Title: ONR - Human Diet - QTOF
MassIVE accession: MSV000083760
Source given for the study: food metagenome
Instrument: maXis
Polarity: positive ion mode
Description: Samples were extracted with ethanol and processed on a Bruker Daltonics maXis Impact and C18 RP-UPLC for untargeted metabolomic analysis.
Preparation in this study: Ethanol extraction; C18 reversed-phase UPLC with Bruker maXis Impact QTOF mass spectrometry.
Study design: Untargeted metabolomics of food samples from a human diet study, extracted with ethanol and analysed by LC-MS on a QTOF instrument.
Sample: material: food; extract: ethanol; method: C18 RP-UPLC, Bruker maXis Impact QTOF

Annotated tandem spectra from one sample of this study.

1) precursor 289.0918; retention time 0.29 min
81.033(0.20) C5H5O+; 85.028(0.10) C4H5O2+; 97.028(0.13) C5H5O2+; 99.044(0.25) C5H7O2+; 108.047(0.05); 109.028(0.72) C6H5O2+; 110.032(0.07); 111.042(0.04); 118.085(0.04); 122.058(0.04); 126.055(0.19); 127.039(1.00) C6H7O3+; 128.042(0.06); 151.039(0.06) C8H7O3+; 163.040(0.03); 174.968(0.08); 186.969(0.06); 196.097(0.03); 199.062(0.03); 234.989(0.04); 270.099(0.07).
Annotation?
The ion is C12H17O8+.

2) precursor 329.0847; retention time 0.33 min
127.038(0.01); 149.020(0.03) C6H6NaO3+; 152.069(0.02); 167.032(0.37) C6H8NaO4+; 168.035(0.03); 170.080(0.03); 185.042(0.31) C6H10NaO5+; 186.044(0.02); 207.072(0.01); 259.078(0.02) C9H16NaO7+ (loss of C3H2O2); 269.060(0.01); 285.059(0.01); 329.084(1.00) C12H18NaO9+ (precursor).
Best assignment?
Ion C12H18NaO9+, likely [M+Na]+ of C12H18O9; structure open.
Chance of each structure for C12H18O9 [M+Na]+: CC1OC(CO)=C(OC2OC(CO)C(O)C(O)C2O)C1=O, p=6% | Penicitriketo, CC(=O)C1(O)C=C(OC2OC(CO)C(O)C(O)C2O)CO1, p=4% | CC1=C(OC2OC(CO)C(O)C(O)C2O)C(=O)C(O)CO1 (in silico), p=3% | other, p=87%

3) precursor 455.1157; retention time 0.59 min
127.038(0.05) C6H7O3+; 174.968(0.05); 222.019(0.05); 275.053(0.04) C12H12NaO6+; 293.063(0.38) C12H14NaO7+; 294.066(0.07); 329.086(0.06) C14H17O9+; 455.114(1.00) C18H24NaO12+ (precursor).
Which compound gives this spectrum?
Ion C18H24NaO12+, likely [M+Na]+ of C18H24O12; structure open.
Chance of each structure for C18H24O12 [M+Na]+: Griselinoside, COC(=O)C1=COC(OC2OC(CO)C(O)C(O)C2O)C2C(C(=O)OC)CC(=O)C12, p=20% | Asperulosidic acid, CC(=O)OCC1=CC(O)C2C(C(=O)O)=COC(OC3OC(CO)C(O)C(O)C3O)C12, p=8% | other, p=72%

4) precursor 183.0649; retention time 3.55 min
81.034(0.64) C5H5O+; 97.968(0.06); 107.012(0.03); 109.028(1.00) C6H5O2+ (loss of C3H6O2); 110.034(0.05); 126.035(0.04); 127.039(0.15) C6H7O3+ (loss of C3H4O); 153.018(0.05) C7H5O4+ (loss of C2H6).
Which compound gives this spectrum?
Ion C9H11O4+, likely [M+H]+ of C9H10O4; structure open.

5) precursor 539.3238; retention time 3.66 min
112.112(0.12) C7H14N+; 129.139(0.37) C7H17N2+; 147.043(0.21); 151.076(0.17) C9H11O2+; 155.120(0.06); 191.069(0.34) C9H9N3O2+•; 204.101(0.13) C12H14NO2+; 205.116(0.06); 247.144(0.12) C14H19N2O2+; 248.130(0.27); 250.143(0.05) C14H20NO3+; 275.178(0.06); 312.081(0.06); 319.202(0.35) C18H27N2O3+; 336.975(0.05); 375.240(0.19) C20H31N4O3+; 375.272(0.13); 376.242(0.10); 393.285(0.23) C21H37N4O3+; 539.322(1.00) C30H43N4O5+ (precursor).
What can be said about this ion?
Ion C30H43N4O5+, likely [M+H]+ of C30H42N4O5; structure open.
Chance of each structure for C30H42N4O5 [M+H]+: COc1ccc(C=CC(=O)N2CCCCNCCCNC(c3ccc(O)cc3)CC(=O)NCCC2)cc1OC (in silico), p=13% | other, p=87%

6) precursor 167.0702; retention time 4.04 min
65.039(0.74) C5H5+; 82.041(0.04); 84.960(0.07); 93.033(1.00) C6H5O+ (loss of C3H6O2); 94.036(0.06); 110.036(0.05); 111.044(0.40) C6H7O2+ (loss of C3H4O); 137.023(0.04).
What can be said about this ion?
[M+H]+, C9H10O3, CCOc1cc(C=O)ccc1O, 3-Ethoxy-4-hydroxybenzaldehyde [level 2]

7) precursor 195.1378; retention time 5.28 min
67.055(0.20) C5H7+; 77.037(0.11); 79.054(0.72) C6H7+; 80.059(0.05); 81.033(0.09) C5H5O+; 81.070(0.80) C6H9+; 82.073(0.05); 83.050(0.05) C5H7O+; 91.054(1.00) C7H7+; 93.070(0.44) C7H9+; 95.048(0.13) C6H7O+; 95.085(0.26) C7H11+; 97.066(0.12); 105.045(0.11); 105.070(0.58) C8H9+ (loss of C4H10O2); 107.050(0.16) C7H7O+ (loss of C5H12O); 107.085(0.28) C8H11+ (loss of C4H8O2); 109.099(0.07); 110.974(0.19); 111.079(0.08); 115.055(0.08) C9H7+ (loss of C3H12O2); 117.069(0.25) C9H9+ (loss of C3H10O2); 119.018(0.07); 121.099(0.06); 128.060(0.10); 128.986(0.18); 129.069(0.10); 131.085(0.31) C10H11+ (loss of C2H8O2); 132.088(0.05); 133.101(0.20) C10H13+ (loss of C2H6O2); 135.044(0.16); 135.115(0.16); 141.023(0.11); 151.012(0.05); 154.025(0.06); 159.120(0.09).
Which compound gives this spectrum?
The ion is C12H19O2+.

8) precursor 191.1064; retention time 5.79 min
105.072(0.03); 107.047(0.07); 115.054(0.26) C9H7+ (loss of C3H8O2); 121.066(0.26) C8H9O+ (loss of C4H6O); 128.061(0.09); 129.070(0.04) C10H9+ (loss of C2H6O2); 130.077(0.09); 133.065(0.08) C9H9O+ (loss of C3H6O); 135.044(0.10) C8H7O2+ (loss of C4H8); 141.069(0.18) C11H9+ (loss of CH6O2); 142.076(0.04); 143.049(0.13) C10H7O+ (loss of C2H8O); 145.063(0.04); 147.043(0.05) C9H7O2+ (loss of C3H8); 157.065(0.08) C11H9O+ (loss of CH6O); 158.073(1.00) C11H10O+•; 159.076(0.16); 173.095(0.06); 191.107(0.09) C12H15O2+ (precursor).
Which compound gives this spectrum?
Ion C12H15O2+, likely [M+H]+ of C12H14O2; structure open.

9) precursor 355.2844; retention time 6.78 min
67.056(0.16); 79.054(0.30) C6H7+; 81.070(0.62) C6H9+; 83.085(0.16) C6H11+; 91.054(0.41) C7H7+; 93.070(0.42) C7H9+; 95.085(1.00) C7H11+; 105.071(0.21) C8H9+; 107.085(0.57) C8H11+; 109.101(0.69) C8H13+; 119.085(0.42) C9H11+; 121.102(0.61) C9H13+; 123.116(0.30) C9H15+; 131.001(0.45); 131.086(0.12) C10H11+; 133.101(0.57) C10H13+; 135.117(0.63) C10H15+; 137.133(0.26) C10H17+; 145.102(0.25); 147.116(0.30) C11H15+; 149.013(0.18); 149.133(0.44) C11H17+; 159.117(0.23) C12H15+; 161.133(0.47) C12H17+; 163.147(0.32); 173.132(0.15) C13H17+; 175.149(0.26) C13H19+; 189.163(0.21); 201.007(0.12); 245.226(0.60) C18H29+; 261.223(0.26); 262.222(0.12); 263.238(0.47) C18H31O+ (loss of C3H8O3); 293.054(0.26); 337.203(0.15); 337.275(0.19).
What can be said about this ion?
[M+H]+ of MG 18:2, C21H38O4.

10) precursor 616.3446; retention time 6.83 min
122.060(0.14) C7H8NO+; 140.071(0.06) C7H10NO2+; 152.071(0.15) C8H10NO2+; 170.079(0.10); 184.073(0.05) C5H15NO4P+; 188.092(0.50) C8H14NO4+; 189.096(0.06); 206.101(0.09); 220.035(0.10); 276.067(0.03); 286.989(0.03); 294.073(0.11) C10H17NO7P+; 313.273(1.00) C19H37O3+; 314.279(0.25); 315.279(0.03); 331.955(0.04); 393.970(0.11); 413.978(0.06); 437.204(0.03); 455.990(0.07); 475.990(0.04); 477.992(0.12); 514.295(0.12); 515.301(0.05); 532.303(0.34) C26H47NO8P+ (loss of CH8O4); 533.303(0.09); 540.006(0.22); 558.017(0.09); 562.310(0.07); 580.324(0.08) C27H51NO10P+ (loss of 2 H2O).
Best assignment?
Ion C27H55NO12P+, likely [M+H]+ of C27H54NO12P; structure open.
Chance of each structure for C27H54NO12P [M+H]+: CCCCCCCCCCCCCCCC(=O)OCC(O)COP(=O)(O)OCCNCC1(O)OCC(O)C(O)C1O, p=41% | CCCCCCCCCCCCCCCC(=O)OC(CO)COP(=O)(O)OCCNCC1(O)OCC(O)C(O)C1O, p=13% | other, p=46%

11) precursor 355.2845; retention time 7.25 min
67.054(0.14) C5H7+; 69.070(0.06) C5H9+; 79.055(0.17) C6H7+; 81.070(0.81) C6H9+; 83.085(0.11) C6H11+; 91.055(0.17); 93.070(0.36) C7H9+; 95.085(1.00) C7H11+; 96.089(0.08); 97.067(0.07); 97.102(0.06) C7H13+; 105.070(0.23) C8H9+; 107.086(0.36) C8H11+; 109.101(0.81) C8H13+; 110.104(0.06); 111.080(0.08) C7H11O+; 119.085(0.26) C9H11+; 121.101(0.42) C9H13+; 123.117(0.42) C9H15+; 133.101(0.44) C10H13+; 135.116(0.19) C10H15+; 137.132(0.26) C10H17+; 147.116(0.39) C11H15+; 149.131(0.18) C11H17+; 151.148(0.14) C11H19+; 161.132(0.38) C12H17+; 163.149(0.22) C12H19+; 165.163(0.10) C12H21+; 173.133(0.06) C13H17+; 175.149(0.22) C13H19+; 177.164(0.07) C13H21+; 189.164(0.10) C14H21+; 245.227(0.53) C18H29+; 263.236(0.79); 264.241(0.11); 337.273(0.16) C21H37O3+ (loss of H2O).
Which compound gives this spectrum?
The ion is C21H39O4+. Possibly formed in the source.

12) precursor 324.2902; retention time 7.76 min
62.061(0.19) C2H8NO+; 67.055(0.32) C5H7+; 69.070(0.12) C5H9+; 79.054(0.24) C6H7+; 81.070(0.87) C6H9+; 83.086(0.13) C6H11+; 91.054(0.24) C7H7+; 93.070(0.33) C7H9+; 95.085(1.00) C7H11+; 97.065(0.08) C6H9O+; 97.100(0.08) C7H13+; 98.059(0.06) C5H8NO+; 105.069(0.18) C8H9+; 107.086(0.23) C8H11+; 109.101(0.58) C8H13+; 119.085(0.22) C9H11+; 121.101(0.17) C9H13+; 123.117(0.19) C9H15+; 131.002(0.13); 133.101(0.22) C10H13+; 135.116(0.18) C10H15+; 137.134(0.13); 147.116(0.23) C11H15+; 149.011(0.08); 149.133(0.07) C11H17+; 161.132(0.16) C12H17+; 163.147(0.06); 175.147(0.12) C13H19+; 245.227(0.05) C18H29+ (loss of C2H9NO2); 263.236(0.10) C18H31O+ (loss of C2H7NO); 267.163(0.12); 285.174(0.14); 303.185(0.19); 306.280(0.71) C20H36NO+ (loss of H2O); 307.265(0.22); 324.290(0.09) C20H38NO2+ (precursor).
Which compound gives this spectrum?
The ion is C20H38NO2+.
